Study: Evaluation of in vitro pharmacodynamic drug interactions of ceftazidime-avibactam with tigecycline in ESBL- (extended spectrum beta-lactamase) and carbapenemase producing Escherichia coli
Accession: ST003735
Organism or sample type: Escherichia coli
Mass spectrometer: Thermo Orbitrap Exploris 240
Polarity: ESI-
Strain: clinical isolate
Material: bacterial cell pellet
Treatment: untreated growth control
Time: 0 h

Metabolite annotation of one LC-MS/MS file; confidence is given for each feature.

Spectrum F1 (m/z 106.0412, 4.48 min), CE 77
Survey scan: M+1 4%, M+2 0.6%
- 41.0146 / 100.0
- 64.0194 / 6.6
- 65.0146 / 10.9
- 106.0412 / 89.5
Likely formula C5H5N3 ([M-H]-, ion C5H4N3-).
Chance of each structure for C5H5N3 [M-H]-: 11% 5-ethynyl-1H-imidazol-2-amine, C#Cc1cnc(N)[nH]1; 4% CC(CC#N)=NC#N (in silico); 85% not listed
Peak formulas, by exact mass: 64.0194 C4H2N-; 65.0146 C3HN2-; 106.0412 precursor

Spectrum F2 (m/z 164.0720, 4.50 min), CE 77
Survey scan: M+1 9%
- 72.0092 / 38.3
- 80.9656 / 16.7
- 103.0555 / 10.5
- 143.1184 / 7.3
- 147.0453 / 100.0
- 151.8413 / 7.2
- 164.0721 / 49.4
C9H11NO2, seen as [M-H]-; assigned to Phenylalanine, NC(Cc1ccccc1)C(=O)O. Class: Carboxylic acids and derivatives.
Chance of each structure for C9H11NO2 [M-H]-: 95% Phenylalanine, NC(Cc1ccccc1)C(=O)O; 5% not listed
Peak formulas, by exact mass: 72.0092 C2H2NO2-; 103.0555 C8H7-; 147.0453 C9H7O2-; 164.0721 precursor

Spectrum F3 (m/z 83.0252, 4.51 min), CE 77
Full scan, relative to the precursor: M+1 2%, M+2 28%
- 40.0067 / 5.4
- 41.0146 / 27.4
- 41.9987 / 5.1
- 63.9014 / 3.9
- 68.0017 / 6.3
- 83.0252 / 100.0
Likely formula C3H4N2O ([M-H]-, ion C3H3N2O-).
Chance of each structure for C3H4N2O [M-H]-: 43% N-cyanoacetamide, CC(=O)NC#N; 57% not listed
Peak formulas, by exact mass: 41.9987 CNO-; 68.0017 C2N2O-•; 83.0252 precursor

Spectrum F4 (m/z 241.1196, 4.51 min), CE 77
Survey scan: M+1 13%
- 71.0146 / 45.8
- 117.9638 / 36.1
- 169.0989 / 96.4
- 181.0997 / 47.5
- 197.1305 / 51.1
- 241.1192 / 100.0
Ion formula C11H17N2O4-; adduct and structure open.
Peak formulas, by exact mass: 71.0146 C3H3O2-; 169.0989 C8H13N2O2-; 197.1305 C10H17N2O2-; 241.1192 precursor

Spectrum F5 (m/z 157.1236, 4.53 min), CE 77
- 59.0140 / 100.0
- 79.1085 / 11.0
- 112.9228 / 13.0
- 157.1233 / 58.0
Likely formula C9H18O2 ([M-H]-, ion C9H17O2-).
Chance of each structure for C9H18O2 [M-H]-: 28% Heptyl acetate, CCCCCCCOC(C)=O; 72% not listed
Peak formulas, by exact mass: 59.0140 C2H3O2-; 157.1233 precursor

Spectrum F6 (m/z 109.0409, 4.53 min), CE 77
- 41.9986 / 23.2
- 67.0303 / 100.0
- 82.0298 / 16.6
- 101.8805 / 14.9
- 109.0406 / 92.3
Likely formula C5H6N2O ([M-H]-, ion C5H5N2O-).
Chance of each structure for C5H6N2O [M-H]-: 9% N-(1-cyanoethenyl)acetamide, C=C(C#N)NC(C)=O; 9% 1-(1H-pyrazol-4-yl)ethanone, CC(=O)c1cn[nH]c1; 82% not listed
Peak formulas, by exact mass: 41.9986 CNO-; 67.0303 C3H3N2-; 82.0298 C4H4NO-; 109.0406 precursor

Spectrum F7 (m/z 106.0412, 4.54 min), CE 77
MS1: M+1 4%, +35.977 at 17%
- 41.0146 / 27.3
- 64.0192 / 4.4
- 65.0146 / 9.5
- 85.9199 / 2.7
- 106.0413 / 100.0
Likely formula C5H5N3 ([M-H]-, ion C5H4N3-).
Chance of each structure for C5H5N3 [M-H]-: 11% 5-ethynyl-1H-imidazol-2-amine, C#Cc1cnc(N)[nH]1; 4% CC(CC#N)=NC#N (in silico); 85% not listed
Peak formulas, by exact mass: 64.0192 C4H2N-; 65.0146 C3HN2-; 106.0413 precursor

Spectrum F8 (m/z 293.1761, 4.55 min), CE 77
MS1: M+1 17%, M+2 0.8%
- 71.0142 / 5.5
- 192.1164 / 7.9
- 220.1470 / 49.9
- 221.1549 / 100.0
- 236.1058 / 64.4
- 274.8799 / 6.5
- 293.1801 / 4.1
No confident match or formula.

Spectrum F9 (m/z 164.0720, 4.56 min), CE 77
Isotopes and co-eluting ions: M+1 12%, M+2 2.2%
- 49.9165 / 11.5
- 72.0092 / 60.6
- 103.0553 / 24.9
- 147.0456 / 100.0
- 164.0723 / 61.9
C9H11NO2, seen as [M-H]-; assigned to Phenylalanine, NC(Cc1ccccc1)C(=O)O.
Chance of each structure for C9H11NO2 [M-H]-: 96% Phenylalanine, NC(Cc1ccccc1)C(=O)O; 4% not listed
Peak formulas, by exact mass: 72.0092 C2H2NO2-; 103.0553 C8H7-; 147.0456 C9H7O2-; 164.0723 precursor

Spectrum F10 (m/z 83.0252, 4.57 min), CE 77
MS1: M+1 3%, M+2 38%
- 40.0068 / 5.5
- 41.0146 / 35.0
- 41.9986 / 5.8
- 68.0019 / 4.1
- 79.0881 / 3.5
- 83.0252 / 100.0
Likely formula C3H4N2O ([M-H]-, ion C3H3N2O-).
Chance of each structure for C3H4N2O [M-H]-: 43% N-cyanoacetamide, CC(=O)NC#N; 57% not listed
Peak formulas, by exact mass: 41.9986 CNO-; 68.0019 C2N2O-•; 83.0252 precursor

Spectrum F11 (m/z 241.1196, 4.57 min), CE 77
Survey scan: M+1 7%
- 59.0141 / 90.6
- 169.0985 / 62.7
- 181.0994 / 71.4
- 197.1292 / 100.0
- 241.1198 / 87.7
Ion formula C11H17N2O4-; adduct and structure open.
Peak formulas, by exact mass: 59.0141 C2H3O2-; 169.0985 C8H13N2O2-; 181.0994 C9H13N2O2-; 197.1292 C10H17N2O2-; 241.1198 precursor

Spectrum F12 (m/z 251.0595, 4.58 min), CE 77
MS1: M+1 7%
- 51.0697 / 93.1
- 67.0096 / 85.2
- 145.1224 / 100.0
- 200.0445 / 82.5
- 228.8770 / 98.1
No annotation.
